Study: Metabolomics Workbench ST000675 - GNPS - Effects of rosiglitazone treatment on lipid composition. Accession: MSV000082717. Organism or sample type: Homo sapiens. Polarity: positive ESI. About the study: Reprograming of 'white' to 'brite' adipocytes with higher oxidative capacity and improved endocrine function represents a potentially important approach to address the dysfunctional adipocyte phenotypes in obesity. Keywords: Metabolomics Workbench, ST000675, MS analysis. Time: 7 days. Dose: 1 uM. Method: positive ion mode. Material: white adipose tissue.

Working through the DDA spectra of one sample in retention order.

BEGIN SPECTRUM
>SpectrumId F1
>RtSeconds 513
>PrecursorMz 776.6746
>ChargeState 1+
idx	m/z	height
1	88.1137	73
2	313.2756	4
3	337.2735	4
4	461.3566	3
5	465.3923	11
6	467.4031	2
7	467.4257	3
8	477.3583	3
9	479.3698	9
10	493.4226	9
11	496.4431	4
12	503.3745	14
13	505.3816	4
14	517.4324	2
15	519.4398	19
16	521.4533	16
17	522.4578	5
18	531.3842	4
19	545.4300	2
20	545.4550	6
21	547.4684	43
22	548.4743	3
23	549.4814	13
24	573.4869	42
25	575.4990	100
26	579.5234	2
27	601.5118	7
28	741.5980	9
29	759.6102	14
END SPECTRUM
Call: Ion formula probably C48H90NO6+.
Peak assignments: 575.4990 = C37H67O4+; 573.4869 = C37H65O4+; 547.4684 = C35H63O4+; 545.4550 = C35H61O4+; 521.4533 = C33H61O4+; 519.4398 = C33H59O4+; 493.4226 = C31H57O4+; 479.3698 = C29H51O5+; 465.3923 = C29H53O4+; 337.2735 = C21H37O3+

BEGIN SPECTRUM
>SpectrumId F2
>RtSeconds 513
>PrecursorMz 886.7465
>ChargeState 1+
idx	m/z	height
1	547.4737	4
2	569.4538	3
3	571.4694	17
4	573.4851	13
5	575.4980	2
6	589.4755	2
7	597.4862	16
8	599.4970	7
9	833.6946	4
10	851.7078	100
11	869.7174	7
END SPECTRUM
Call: Ion formula probably C55H100NO7+.
Peak assignments: 869.7174 = C55H97O7+ (loss of NH3); 851.7078 = C55H95O6+ (loss of H2O + NH3); 833.6946 = C55H93O5+ (loss of 2 H2O + NH3); 597.4862 = C39H65O4+; 573.4851 = C37H65O4+; 571.4694 = C37H63O4+

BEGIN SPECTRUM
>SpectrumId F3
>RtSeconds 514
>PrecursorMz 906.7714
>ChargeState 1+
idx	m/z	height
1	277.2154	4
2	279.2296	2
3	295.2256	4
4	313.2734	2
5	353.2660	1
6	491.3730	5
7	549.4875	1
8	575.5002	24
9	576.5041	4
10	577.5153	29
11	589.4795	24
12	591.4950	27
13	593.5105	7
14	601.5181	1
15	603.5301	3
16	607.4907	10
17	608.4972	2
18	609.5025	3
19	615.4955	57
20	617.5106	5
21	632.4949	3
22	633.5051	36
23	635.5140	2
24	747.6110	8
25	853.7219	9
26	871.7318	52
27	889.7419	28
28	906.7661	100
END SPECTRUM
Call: Tentative: TG 52:3;O2 (C55H100O8, [M+NH4]+). (triacylglycerol).
Peak assignments: 906.7661 = C55H104NO8+ precursor; 853.7219 = C55H97O6+ (loss of 2 H2O + NH3); 747.6110 = C46H83O7+; 607.4907 = C37H67O6+; 603.5301 = C39H71O4+; 589.4795 = C37H65O5+; 577.5153 = C37H69O4+; 575.5002 = C37H67O4+; 491.3730 = C30H51O5+; 313.2734 = C19H37O3+; 295.2256 = C18H31O3+; 277.2154 = C18H29O2+

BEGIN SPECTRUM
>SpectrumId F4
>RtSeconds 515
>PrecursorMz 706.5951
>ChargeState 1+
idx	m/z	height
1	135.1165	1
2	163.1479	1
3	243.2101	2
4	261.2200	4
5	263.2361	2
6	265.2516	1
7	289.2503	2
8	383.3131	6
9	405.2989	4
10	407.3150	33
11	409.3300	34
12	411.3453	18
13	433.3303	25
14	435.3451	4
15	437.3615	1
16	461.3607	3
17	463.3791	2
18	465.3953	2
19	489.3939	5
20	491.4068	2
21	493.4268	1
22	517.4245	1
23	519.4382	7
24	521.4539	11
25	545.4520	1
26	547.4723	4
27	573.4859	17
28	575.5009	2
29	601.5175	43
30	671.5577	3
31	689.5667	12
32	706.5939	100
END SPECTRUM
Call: triacylglycerol; TG 40:3; C43H76O6; [M+NH4]+.
Peak assignments: 706.5939 = C43H80NO6+ precursor; 689.5667 = C43H77O6+ (loss of NH3); 671.5577 = C43H75O5+ (loss of H2O + NH3); 601.5175 = C39H69O4+; 575.5009 = C37H67O4+; 573.4859 = C37H65O4+; 547.4723 = C35H63O4+; 521.4539 = C33H61O4+; 519.4382 = C33H59O4+; 491.4068 = C31H55O4+; 489.3939 = C31H53O4+; 461.3607 = C29H49O4+; 435.3451 = C27H47O4+; 433.3303 = C27H45O4+; 411.3453 = C25H47O4+; 409.3300 = C25H45O4+; 407.3150 = C25H43O4+; 405.2989 = C25H41O4+; 383.3131 = C23H43O4+; 263.2361 = C18H31O+; 261.2200 = C18H29O+

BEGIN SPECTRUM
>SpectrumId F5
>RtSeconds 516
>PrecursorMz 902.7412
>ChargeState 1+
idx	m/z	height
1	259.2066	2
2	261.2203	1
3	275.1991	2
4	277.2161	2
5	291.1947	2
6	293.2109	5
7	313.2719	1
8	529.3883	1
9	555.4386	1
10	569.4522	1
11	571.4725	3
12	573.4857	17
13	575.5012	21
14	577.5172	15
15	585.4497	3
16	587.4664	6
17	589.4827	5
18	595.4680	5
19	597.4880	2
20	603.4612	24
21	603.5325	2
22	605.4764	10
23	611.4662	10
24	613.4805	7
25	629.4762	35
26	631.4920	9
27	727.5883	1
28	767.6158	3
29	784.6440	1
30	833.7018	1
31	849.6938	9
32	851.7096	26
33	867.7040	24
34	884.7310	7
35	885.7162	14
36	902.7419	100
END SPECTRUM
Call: Ion formula C55H100NO8+; adduct and structure open. Likely class: Glycerolipids. Confidence 0.99.
Peak assignments: 902.7419 = C55H100NO8+ precursor; 885.7162 = C55H97O8+ (loss of NH3); 884.7310 = C55H98NO7+ (loss of H2O); 867.7040 = C55H95O7+ (loss of H2O + NH3); 849.6938 = C55H93O6+ (loss of 2 H2O + NH3); 631.4920 = C39H67O6+; 629.4762 = C39H65O6+; 613.4805 = C39H65O5+; 605.4764 = C37H65O6+; 603.5325 = C39H71O4+; 603.4612 = C37H63O6+; 597.4880 = C39H65O4+; 589.4827 = C37H65O5+; 587.4664 = C37H63O5+; 585.4497 = C37H61O5+; 577.5172 = C37H69O4+; 575.5012 = C37H67O4+; 573.4857 = C37H65O4+; 571.4725 = C37H63O4+; 313.2719 = C19H37O3+; 293.2109 = C18H29O3+; 291.1947 = C18H27O3+; 277.2161 = C18H29O2+; 275.1991 = C18H27O2+; 259.2066 = C18H27O+
